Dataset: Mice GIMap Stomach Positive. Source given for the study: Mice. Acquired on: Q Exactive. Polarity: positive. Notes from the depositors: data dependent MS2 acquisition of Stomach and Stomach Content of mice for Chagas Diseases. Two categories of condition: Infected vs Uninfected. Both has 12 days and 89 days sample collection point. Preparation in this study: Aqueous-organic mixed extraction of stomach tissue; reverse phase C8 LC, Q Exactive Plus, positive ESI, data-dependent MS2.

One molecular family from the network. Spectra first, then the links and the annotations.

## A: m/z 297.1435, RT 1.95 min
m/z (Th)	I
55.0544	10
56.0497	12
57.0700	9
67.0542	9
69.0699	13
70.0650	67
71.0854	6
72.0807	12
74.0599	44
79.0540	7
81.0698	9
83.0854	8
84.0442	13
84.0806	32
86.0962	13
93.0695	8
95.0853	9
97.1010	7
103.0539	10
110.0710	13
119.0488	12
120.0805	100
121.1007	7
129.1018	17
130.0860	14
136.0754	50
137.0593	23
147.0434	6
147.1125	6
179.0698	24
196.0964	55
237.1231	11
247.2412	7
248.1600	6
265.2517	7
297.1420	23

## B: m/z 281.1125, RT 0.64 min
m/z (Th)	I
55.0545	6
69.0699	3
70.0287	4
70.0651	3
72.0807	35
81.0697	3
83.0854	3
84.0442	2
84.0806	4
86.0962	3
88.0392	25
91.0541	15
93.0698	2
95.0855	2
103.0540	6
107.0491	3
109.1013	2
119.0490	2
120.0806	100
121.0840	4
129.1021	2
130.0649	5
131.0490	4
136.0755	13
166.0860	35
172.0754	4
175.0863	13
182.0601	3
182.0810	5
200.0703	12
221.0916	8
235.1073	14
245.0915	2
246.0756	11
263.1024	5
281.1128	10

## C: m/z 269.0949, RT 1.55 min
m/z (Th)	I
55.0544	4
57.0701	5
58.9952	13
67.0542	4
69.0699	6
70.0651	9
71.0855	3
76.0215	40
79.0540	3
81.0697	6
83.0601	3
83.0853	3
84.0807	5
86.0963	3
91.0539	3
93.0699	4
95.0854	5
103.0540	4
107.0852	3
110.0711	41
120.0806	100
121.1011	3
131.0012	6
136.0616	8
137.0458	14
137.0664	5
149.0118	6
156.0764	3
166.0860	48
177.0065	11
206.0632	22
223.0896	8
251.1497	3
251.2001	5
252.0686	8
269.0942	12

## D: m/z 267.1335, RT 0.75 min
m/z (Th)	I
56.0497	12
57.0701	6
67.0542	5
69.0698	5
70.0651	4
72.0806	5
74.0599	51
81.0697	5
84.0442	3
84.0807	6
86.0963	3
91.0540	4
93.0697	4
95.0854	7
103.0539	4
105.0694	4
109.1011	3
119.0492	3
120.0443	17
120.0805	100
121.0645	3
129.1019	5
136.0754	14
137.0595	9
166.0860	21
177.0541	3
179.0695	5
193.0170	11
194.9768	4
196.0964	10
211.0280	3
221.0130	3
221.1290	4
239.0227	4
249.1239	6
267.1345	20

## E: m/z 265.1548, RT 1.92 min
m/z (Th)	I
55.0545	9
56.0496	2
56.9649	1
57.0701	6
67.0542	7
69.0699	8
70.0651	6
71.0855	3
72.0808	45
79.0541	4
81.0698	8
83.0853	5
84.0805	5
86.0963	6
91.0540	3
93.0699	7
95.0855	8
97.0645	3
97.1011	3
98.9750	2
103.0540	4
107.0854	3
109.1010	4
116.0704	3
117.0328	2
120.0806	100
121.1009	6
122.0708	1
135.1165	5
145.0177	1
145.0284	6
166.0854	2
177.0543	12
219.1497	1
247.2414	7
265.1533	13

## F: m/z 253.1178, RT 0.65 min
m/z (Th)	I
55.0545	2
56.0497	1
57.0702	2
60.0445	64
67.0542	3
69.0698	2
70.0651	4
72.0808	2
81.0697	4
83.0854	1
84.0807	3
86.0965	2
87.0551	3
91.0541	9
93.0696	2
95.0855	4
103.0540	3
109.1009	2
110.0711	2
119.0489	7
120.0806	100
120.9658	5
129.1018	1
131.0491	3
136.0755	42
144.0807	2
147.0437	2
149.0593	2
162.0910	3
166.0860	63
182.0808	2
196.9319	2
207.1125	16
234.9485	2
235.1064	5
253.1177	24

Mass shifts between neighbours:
D - F: 14.0157 (+CH2)
A - D: 30.0100 (+CH2O)
D - E: 1.9787 (+O -CH2)
B - F: 27.9948 (+CO)
C - F: 15.9771 (+S -O)

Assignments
D: Tentative: H-Thr-Phe-OH (C13H18N2O4, [M+H]+), CC(O)C(N)C(=O)NC(Cc1ccccc1)C(=O)O, or a close isomer. (Organic acids and derivatives > Carboxylic acids and derivatives)
F: Assigned ions: 166.0860 C9H12NO2+, 136.0755 C8H10NO+, 120.0806 C8H10N+, 60.0445 C2H6NO+. Formula C12H16N2O4, ion [M+H]+. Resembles Ser-phe (NC(CO)C(=O)NC(Cc1ccccc1)C(=O)O) but not peak for peak; possibly an isomer.
A: C14H21N2O5+; most likely C14H20N2O5 as [M+H]+. No structure assigned. Class: Carboxylic acids and derivatives. (p = 0.92)
E: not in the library; C14H20N2O3 as [M+H]+, related to D by +CH2 -O.
B: C13H16N2O5, [M+H]+: Asp-Phe or an isomer (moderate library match). C(N)(CC(=O)O)C(O)=NC(Cc1ccccc1)C(=O)O. Compound class: Organic acids and derivatives / Carboxylic acids and derivatives.
C: C12H17N2O3S+; most likely C12H16N2O3S as [M+H]+. No structure assigned. Class: Carboxylic acids and derivatives.
